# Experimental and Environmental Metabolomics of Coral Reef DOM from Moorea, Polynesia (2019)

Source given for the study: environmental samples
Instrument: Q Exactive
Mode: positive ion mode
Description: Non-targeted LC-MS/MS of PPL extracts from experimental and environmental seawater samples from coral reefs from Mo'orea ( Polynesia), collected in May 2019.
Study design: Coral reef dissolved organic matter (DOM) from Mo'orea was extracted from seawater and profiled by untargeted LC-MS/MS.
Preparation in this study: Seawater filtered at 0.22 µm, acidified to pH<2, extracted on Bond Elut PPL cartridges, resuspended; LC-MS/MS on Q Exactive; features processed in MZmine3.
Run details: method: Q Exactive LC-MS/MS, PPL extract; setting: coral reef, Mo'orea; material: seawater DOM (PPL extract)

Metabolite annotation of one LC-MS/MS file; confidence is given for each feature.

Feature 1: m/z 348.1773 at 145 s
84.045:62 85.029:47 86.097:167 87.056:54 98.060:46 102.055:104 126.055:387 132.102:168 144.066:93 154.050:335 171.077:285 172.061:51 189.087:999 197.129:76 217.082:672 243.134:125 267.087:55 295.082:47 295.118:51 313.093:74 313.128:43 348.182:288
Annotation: C14H26N3O7+; most likely C14H25N3O7 as [M+H]+. No structure assigned. Confidence 0.99.
Annotated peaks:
- 84.045 C4H6NO+
- 85.029 C4H5O2+
- 86.097 C5H12N+
- 87.056 C3H7N2O+
- 98.060 C5H8NO+
- 102.055 C4H8NO2+
- 126.055 C6H8NO2+
- 132.102 C6H14NO2+
- 144.066 C6H10NO3+
- 154.050 C7H8NO3+
- 171.077 C7H11N2O3+
- 172.061 C7H10NO4+
- 189.087 C7H13N2O4+
- 197.129 C10H17N2O2+
- 217.082 C8H13N2O5+
- 243.134 C11H19N2O4+

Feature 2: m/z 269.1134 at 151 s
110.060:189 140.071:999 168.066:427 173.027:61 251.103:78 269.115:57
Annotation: The ion is C12H17N2O5+. Confidence 1.00.
Annotated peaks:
- 110.060 C6H8NO+
- 140.071 C7H10NO2+
- 168.066 C8H10NO3+
- 251.103 C12H15N2O4+
- 269.115 C12H17N2O5+ (precursor)

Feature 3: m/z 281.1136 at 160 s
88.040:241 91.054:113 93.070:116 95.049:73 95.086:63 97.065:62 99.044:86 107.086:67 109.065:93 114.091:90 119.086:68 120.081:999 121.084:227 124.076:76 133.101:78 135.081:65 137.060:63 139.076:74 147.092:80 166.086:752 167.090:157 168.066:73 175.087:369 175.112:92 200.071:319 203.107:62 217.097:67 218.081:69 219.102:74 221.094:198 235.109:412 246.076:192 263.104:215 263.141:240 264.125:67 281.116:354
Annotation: [M+H]+ of C13H16N2O5: Asp-Phe, NC(CC(=O)O)C(=O)NC(Cc1ccccc1)C(=O)O, or an isomer much like it. Confidence 0.91.
Annotated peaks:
- 88.040 C3H6NO2+
- 91.054 C7H7+
- 93.070 C7H9+
- 95.049 C6H7O+
- 95.086 C7H11+
- 97.065 C6H9O+
- 99.044 C5H7O2+
- 107.086 C8H11+
- 109.065 C7H9O+
- 114.091 C6H12NO+
- 119.086 C9H11+
- 120.081 C8H10N+
- 124.076 C7H10NO+
- 133.101 C10H13+
- 135.081 C9H11O+
- 137.060 C8H9O2+
- 139.076 C8H11O2+
- 147.092 C9H11N2+
- 166.086 C9H12NO2+
- 168.066 C8H10NO3+
- 175.087 C10H11N2O+
- 175.112 C12H15O+
- 200.071 C12H10NO2+
- 217.097 C12H13N2O2+
- 218.081 C12H12NO3+
- 235.109 C12H15N2O3+
- 246.076 C13H12NO4+
- 281.116 C13H17N2O5+ (precursor)
Structure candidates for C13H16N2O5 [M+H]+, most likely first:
- 0.91 Asp-Phe, NC(CC(=O)O)C(=O)NC(Cc1ccccc1)C(=O)O
- 0.09 not listed

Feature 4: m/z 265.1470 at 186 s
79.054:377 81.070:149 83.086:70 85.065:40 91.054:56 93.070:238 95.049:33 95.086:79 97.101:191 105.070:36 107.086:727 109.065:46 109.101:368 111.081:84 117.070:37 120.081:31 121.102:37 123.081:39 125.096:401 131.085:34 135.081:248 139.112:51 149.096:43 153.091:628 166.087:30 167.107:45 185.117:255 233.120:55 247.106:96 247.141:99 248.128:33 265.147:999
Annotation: Best formula C12H24O4S as [M+H]+; not identified further.
Annotated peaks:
- 79.054 C6H7+
- 81.070 C6H9+
- 83.086 C6H11+
- 85.065 C5H9O+
- 91.054 C7H7+
- 93.070 C7H9+
- 95.049 C6H7O+
- 95.086 C7H11+
- 97.101 C7H13+
- 105.070 C8H9+
- 107.086 C8H11+
- 109.065 C7H9O+
- 109.101 C8H13+
- 111.081 C7H11O+
- 117.070 C9H9+
- 121.102 C9H13+
- 123.081 C8H11O+
- 125.096 C8H13O+
- 131.085 C10H11+
- 135.081 C9H11O+
- 139.112 C9H15O+
- 149.096 C10H13O+
- 153.091 C9H13O2+
- 167.107 C10H15O2+
- 185.117 C10H17O3+
- 265.147 C12H25O4S+ (precursor)

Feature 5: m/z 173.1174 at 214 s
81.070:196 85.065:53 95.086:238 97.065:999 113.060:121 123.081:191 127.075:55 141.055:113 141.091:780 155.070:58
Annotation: The ion is C9H17O3+. Confidence 1.00.
Annotated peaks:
- 81.070 C6H9+
- 85.065 C5H9O+
- 95.086 C7H11+
- 97.065 C6H9O+
- 113.060 C6H9O2+
- 123.081 C8H11O+
- 127.075 C7H11O2+
- 141.091 C8H13O2+

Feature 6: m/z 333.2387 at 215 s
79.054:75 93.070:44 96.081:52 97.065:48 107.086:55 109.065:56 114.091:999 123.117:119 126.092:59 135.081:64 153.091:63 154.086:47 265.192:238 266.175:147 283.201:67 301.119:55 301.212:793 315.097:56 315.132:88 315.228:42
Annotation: The ion is C16H33N2O5+. Confidence 0.97.
Annotated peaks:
- 79.054 C6H7+
- 93.070 C7H9+
- 96.081 C6H10N+
- 97.065 C6H9O+
- 107.086 C8H11+
- 109.065 C7H9O+
- 114.091 C6H12NO+
- 123.117 C9H15+
- 126.092 C7H12NO+
- 135.081 C9H11O+
- 153.091 C9H13O2+
- 154.086 C8H12NO2+
- 265.192 C15H25N2O2+
- 266.175 C15H24NO3+
- 283.201 C15H27N2O3+
- 301.212 C15H29N2O4+
- 315.228 C16H31N2O4+

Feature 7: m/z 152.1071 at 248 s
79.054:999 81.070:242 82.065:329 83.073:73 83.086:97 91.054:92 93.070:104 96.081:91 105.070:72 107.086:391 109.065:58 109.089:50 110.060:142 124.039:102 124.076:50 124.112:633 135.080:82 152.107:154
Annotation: The ion is C9H14NO+. Confidence 0.99.
Annotated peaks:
- 79.054 C6H7+
- 81.070 C6H9+
- 82.065 C5H8N+
- 83.086 C6H11+
- 91.054 C7H7+
- 93.070 C7H9+
- 96.081 C6H10N+
- 105.070 C8H9+
- 107.086 C8H11+
- 109.065 C7H9O+
- 110.060 C6H8NO+
- 124.076 C7H10NO+
- 124.112 C8H14N+
- 135.080 C9H11O+
- 152.107 C9H14NO+ (precursor)

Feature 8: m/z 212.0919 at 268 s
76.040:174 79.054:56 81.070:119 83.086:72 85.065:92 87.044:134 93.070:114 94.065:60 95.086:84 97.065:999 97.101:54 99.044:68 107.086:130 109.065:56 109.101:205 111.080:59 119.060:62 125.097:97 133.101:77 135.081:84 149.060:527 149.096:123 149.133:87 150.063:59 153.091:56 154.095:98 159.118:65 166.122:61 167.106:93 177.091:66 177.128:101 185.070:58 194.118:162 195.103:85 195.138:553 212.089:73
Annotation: The ion is C10H14NO4+. Confidence 0.95.
Annotated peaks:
- 76.040 C2H6NO2+
- 79.054 C6H7+
- 81.070 C6H9+
- 83.086 C6H11+
- 85.065 C5H9O+
- 87.044 C4H7O2+
- 93.070 C7H9+
- 94.065 C6H8N+
- 95.086 C7H11+
- 97.065 C6H9O+
- 97.101 C7H13+
- 99.044 C5H7O2+
- 107.086 C8H11+
- 109.065 C7H9O+
- 109.101 C8H13+
- 111.080 C7H11O+
- 125.097 C8H13O+
- 135.081 C9H11O+
- 149.060 C9H9O2+
- 153.091 C9H13O2+

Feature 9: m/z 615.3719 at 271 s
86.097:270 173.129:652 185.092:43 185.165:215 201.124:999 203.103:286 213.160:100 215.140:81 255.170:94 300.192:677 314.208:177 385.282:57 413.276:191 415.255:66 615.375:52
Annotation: C28H51N6O9+; most likely C28H50N6O9 as [M+H]+. No structure assigned. Confidence 0.97.
Annotated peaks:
- 86.097 C5H12N+
- 173.129 C8H17N2O2+
- 185.092 C8H13N2O3+
- 185.165 C10H21N2O+
- 201.124 C9H17N2O3+
- 203.103 C8H15N2O4+
- 213.160 C11H21N2O2+
- 215.140 C10H19N2O3+
- 255.170 C13H23N2O3+
- 300.192 C14H26N3O4+
- 314.208 C15H28N3O4+
- 385.282 C19H37N4O4+
- 413.276 C20H37N4O5+
- 415.255 C19H35N4O6+
- 615.375 C28H51N6O9+ (precursor)

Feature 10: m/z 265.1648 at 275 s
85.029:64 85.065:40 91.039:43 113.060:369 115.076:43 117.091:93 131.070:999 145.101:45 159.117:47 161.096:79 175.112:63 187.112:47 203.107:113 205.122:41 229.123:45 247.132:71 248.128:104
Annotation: C12H25O6+; most likely C12H24O6 as [M+H]+. No structure assigned. Confidence 0.97.
Annotated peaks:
- 85.029 C4H5O2+
- 85.065 C5H9O+
- 91.039 C3H7O3+
- 113.060 C6H9O2+
- 115.076 C6H11O2+
- 117.091 C6H13O2+
- 131.070 C6H11O3+
- 145.101 C11H13+
- 161.096 C11H13O+
- 175.112 C12H15O+

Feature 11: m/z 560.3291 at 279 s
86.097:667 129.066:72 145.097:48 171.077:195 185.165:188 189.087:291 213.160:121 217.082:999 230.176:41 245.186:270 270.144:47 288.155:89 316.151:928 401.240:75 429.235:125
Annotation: C25H46N5O9+; most likely C25H45N5O9 as [M+H]+. No structure assigned. Confidence 1.00.
Annotated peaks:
- 86.097 C5H12N+
- 129.066 C5H9N2O2+
- 145.097 C6H13N2O2+
- 171.077 C7H11N2O3+
- 185.165 C10H21N2O+
- 189.087 C7H13N2O4+
- 213.160 C11H21N2O2+
- 217.082 C8H13N2O5+
- 230.176 C12H24NO3+
- 245.186 C12H25N2O3+
- 270.144 C12H20N3O4+
- 288.155 C12H22N3O5+
- 316.151 C13H22N3O6+
- 401.240 C18H33N4O6+
- 429.235 C19H33N4O7+

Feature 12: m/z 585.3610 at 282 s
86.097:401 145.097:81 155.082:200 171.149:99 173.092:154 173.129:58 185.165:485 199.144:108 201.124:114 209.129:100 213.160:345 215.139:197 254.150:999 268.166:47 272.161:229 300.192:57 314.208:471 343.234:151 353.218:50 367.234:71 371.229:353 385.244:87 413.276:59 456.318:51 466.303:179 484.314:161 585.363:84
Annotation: C27H49N6O8+; most likely C27H48N6O8 as [M+H]+. No structure assigned. Confidence 0.83.
Annotated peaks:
- 86.097 C5H12N+
- 145.097 C6H13N2O2+
- 155.082 C7H11N2O2+
- 171.149 C9H19N2O+
- 173.092 C7H13N2O3+
- 173.129 C8H17N2O2+
- 185.165 C10H21N2O+
- 199.144 C10H19N2O2+
- 201.124 C9H17N2O3+
- 209.129 C11H17N2O2+
- 213.160 C11H21N2O2+
- 215.139 C10H19N2O3+
- 254.150 C12H20N3O3+
- 268.166 C13H22N3O3+
- 272.161 C12H22N3O4+
- 300.192 C14H26N3O4+
- 314.208 C15H28N3O4+
- 343.234 C16H31N4O4+
- 367.234 C18H31N4O4+
- 371.229 C17H31N4O5+
- 385.244 C18H33N4O5+
- 413.276 C20H37N4O5+
- 456.318 C22H42N5O5+
- 466.303 C23H40N5O5+
- 484.314 C23H42N5O6+
- 585.363 C27H49N6O8+ (precursor)

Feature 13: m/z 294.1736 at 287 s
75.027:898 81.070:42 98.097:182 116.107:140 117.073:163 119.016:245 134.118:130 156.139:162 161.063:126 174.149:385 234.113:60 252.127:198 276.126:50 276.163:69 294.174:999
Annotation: Best ion formula, uncertain: C13H28NO4S+. Confidence 0.75.
Annotated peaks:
- 75.027 C3H7S+
- 81.070 C6H9+
- 98.097 C6H12N+
- 116.107 C6H14NO+
- 117.073 C6H13S+
- 119.016 C4H7O2S+
- 134.118 C6H16NO2+
- 156.139 C9H18NO+
- 161.063 C7H13O2S+
- 174.149 C9H20NO2+
- 252.127 C10H22NO4S+
- 276.163 C13H26NO3S+
- 294.174 C13H28NO4S+ (precursor)

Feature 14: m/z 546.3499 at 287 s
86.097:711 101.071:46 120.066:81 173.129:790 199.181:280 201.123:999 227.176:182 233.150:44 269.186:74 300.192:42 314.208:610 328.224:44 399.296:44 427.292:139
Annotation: C25H48N5O8+; most likely C25H47N5O8 as [M+H]+. No structure assigned. Confidence 1.00.
Annotated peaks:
- 86.097 C5H12N+
- 101.071 C4H9N2O+
- 120.066 C4H10NO3+
- 173.129 C8H17N2O2+
- 199.181 C11H23N2O+
- 201.123 C9H17N2O3+
- 227.176 C12H23N2O2+
- 233.150 C10H21N2O4+
- 269.186 C14H25N2O3+
- 300.192 C14H26N3O4+
- 314.208 C15H28N3O4+
- 328.224 C16H30N3O4+
- 399.296 C20H39N4O4+
- 427.292 C21H39N4O5+

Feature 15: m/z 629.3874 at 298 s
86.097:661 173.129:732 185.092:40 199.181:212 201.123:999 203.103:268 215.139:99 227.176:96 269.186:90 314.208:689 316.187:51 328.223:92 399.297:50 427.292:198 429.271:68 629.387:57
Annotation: C29H53N6O9+; most likely C29H52N6O9 as [M+H]+. No structure assigned. Confidence 0.95.
Annotated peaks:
- 86.097 C5H12N+
- 173.129 C8H17N2O2+
- 185.092 C8H13N2O3+
- 199.181 C11H23N2O+
- 201.123 C9H17N2O3+
- 203.103 C8H15N2O4+
- 215.139 C10H19N2O3+
- 227.176 C12H23N2O2+
- 269.186 C14H25N2O3+
- 314.208 C15H28N3O4+
- 316.187 C14H26N3O5+
- 328.223 C16H30N3O4+
- 399.297 C20H39N4O4+
- 429.271 C20H37N4O6+
- 629.387 C29H53N6O9+ (precursor)

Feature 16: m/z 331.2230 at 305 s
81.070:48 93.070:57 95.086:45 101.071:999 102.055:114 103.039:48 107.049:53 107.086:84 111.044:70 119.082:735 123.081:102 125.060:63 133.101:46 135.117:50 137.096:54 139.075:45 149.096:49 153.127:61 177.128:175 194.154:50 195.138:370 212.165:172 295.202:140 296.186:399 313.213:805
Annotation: C16H31N2O5+; most likely C16H30N2O5 as [M+H]+. No structure assigned. Confidence 0.95.
Annotated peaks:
- 81.070 C6H9+
- 93.070 C7H9+
- 95.086 C7H11+
- 101.071 C4H9N2O+
- 102.055 C4H8NO2+
- 103.039 C4H7O3+
- 107.049 C7H7O+
- 107.086 C8H11+
- 111.044 C6H7O2+
- 119.082 C4H11N2O2+
- 123.081 C8H11O+
- 125.060 C7H9O2+
- 133.101 C10H13+
- 135.117 C10H15+
- 137.096 C9H13O+
- 139.075 C8H11O2+
- 149.096 C10H13O+
- 153.127 C10H17O+
- 177.128 C12H17O+
- 194.154 C12H20NO+
- 195.138 C12H19O2+
- 212.165 C12H22NO2+
- 295.202 C16H27N2O3+
- 296.186 C16H26NO4+
- 313.213 C16H29N2O4+

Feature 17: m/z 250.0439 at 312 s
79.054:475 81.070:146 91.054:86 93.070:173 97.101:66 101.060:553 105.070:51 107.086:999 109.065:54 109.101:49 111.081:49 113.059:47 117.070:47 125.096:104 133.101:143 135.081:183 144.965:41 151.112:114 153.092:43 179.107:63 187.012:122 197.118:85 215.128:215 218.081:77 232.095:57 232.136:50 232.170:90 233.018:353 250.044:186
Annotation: C9H17BrNO2+; most likely C9H13BrO2 as [M+NH4]+. No structure assigned. Confidence 0.92.
Annotated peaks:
- 79.054 C6H7+
- 81.070 C6H9+
- 91.054 C7H7+
- 93.070 C7H9+
- 97.101 C7H13+
- 101.060 C5H9O2+
- 105.070 C8H9+
- 107.086 C8H11+
- 109.065 C7H9O+
- 109.101 C8H13+
- 111.081 C7H11O+
- 113.059 C6H9O2+
- 117.070 C9H9+
- 125.096 C8H13O+
- 135.081 C9H11O+
- 144.965 C5H6Br+
- 187.012 C8H12Br+
- 233.018 C9H14BrO2+
- 250.044 C9H17BrNO2+ (precursor)

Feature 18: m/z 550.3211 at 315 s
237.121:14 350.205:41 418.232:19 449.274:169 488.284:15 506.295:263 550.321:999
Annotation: C25H45N5NaO7+; most likely C25H45N5O7 as [M+Na]+. No structure assigned. Confidence 0.98.
Annotated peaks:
- 237.121 C10H18N2NaO3+
- 350.205 C16H29N3NaO4+
- 418.232 C20H33N3NaO5+
- 449.274 C21H38N4NaO5+
- 488.284 C23H39N5NaO5+
- 506.295 C23H41N5NaO6+
- 550.321 C25H45N5NaO7+ (precursor)
